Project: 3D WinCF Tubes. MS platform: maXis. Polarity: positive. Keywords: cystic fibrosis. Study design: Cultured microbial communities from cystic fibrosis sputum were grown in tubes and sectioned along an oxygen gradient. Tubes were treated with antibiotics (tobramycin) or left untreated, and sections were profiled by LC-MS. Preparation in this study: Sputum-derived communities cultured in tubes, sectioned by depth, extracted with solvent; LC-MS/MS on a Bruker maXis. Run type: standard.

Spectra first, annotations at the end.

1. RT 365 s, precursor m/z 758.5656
m_z 86.094, abundance 7 / m_z 97.099, abundance 10, annotation C7H13+ / m_z 120.060, abundance 9 / m_z 162.046, abundance 7 / m_z 182.981, abundance 8 / m_z 184.074, abundance 100 / m_z 200.947, abundance 7 / m_z 302.215, abundance 8 / m_z 336.115, abundance 15 / m_z 337.127, abundance 12 / m_z 424.041, abundance 10 / m_z 441.867, abundance 7 / m_z 463.161, abundance 8 / m_z 465.898, abundance 7 / m_z 521.842, abundance 9 / m_z 532.976, abundance 8 / m_z 571.214, abundance 10 / m_z 589.960, abundance 8 / m_z 602.897, abundance 7 / m_z 643.113, abundance 9 / m_z 656.819, abundance 7 / m_z 666.991, abundance 7
2. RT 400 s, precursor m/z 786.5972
m_z 98.979, abundance 6 / m_z 109.100, abundance 5, annotation C8H13+ / m_z 117.092, abundance 7, annotation C6H13O2+ / m_z 136.082, abundance 7 / m_z 147.014, abundance 6 / m_z 165.171, abundance 6 / m_z 184.072, abundance 100 / m_z 185.076, abundance 16 / m_z 195.016, abundance 7 / m_z 198.052, abundance 6, annotation C5H13NO5P+ / m_z 199.181, abundance 7 / m_z 201.057, abundance 6 / m_z 217.154, abundance 6 / m_z 265.255, abundance 6 / m_z 310.979, abundance 6 / m_z 319.996, abundance 6 / m_z 352.292, abundance 6 / m_z 379.156, abundance 6 / m_z 605.550, abundance 16, annotation C39H73O4+ / m_z 648.616, abundance 7 / m_z 725.561, abundance 6 / m_z 786.605, abundance 9, annotation C44H85NO8P+ (precursor)
3. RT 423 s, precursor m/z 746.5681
m_z 79.051, abundance 9 / m_z 81.070, abundance 8, annotation C6H9+ / m_z 97.100, abundance 9, annotation C7H13+ / m_z 111.115, abundance 11, annotation C8H15+ / m_z 123.116, abundance 9, annotation C9H15+ / m_z 126.006, abundance 12 / m_z 138.905, abundance 9 / m_z 184.074, abundance 100 / m_z 185.074, abundance 11 / m_z 192.977, abundance 10 / m_z 213.171, abundance 10 / m_z 339.160, abundance 9 / m_z 341.309, abundance 8 / m_z 345.889, abundance 10 / m_z 377.023, abundance 11 / m_z 462.904, abundance 8 / m_z 574.988, abundance 9 / m_z 603.532, abundance 40, annotation C39H71O4+ / m_z 604.539, abundance 15, annotation C35H75NO4P+ / m_z 605.551, abundance 36, annotation C39H73O4+ / m_z 606.557, abundance 20, annotation C35H77NO4P+ / m_z 607.562, abundance 10, annotation C39H75O4+

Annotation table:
1 (758.5656): Lipid: PC 34:2 (C42H80NO8P, [M+H]+). Sum composition; the individual chains are not resolved.
2 (786.5972): PC 36:2, C44H84NO8P, [M+H]+; phosphatidylcholine by its class-specific fragments. Sum composition; the individual chains are not resolved.
3 (746.5681): Ion formula C41H81NO8P+; adduct and structure open. Class: Glycerophospholipids.
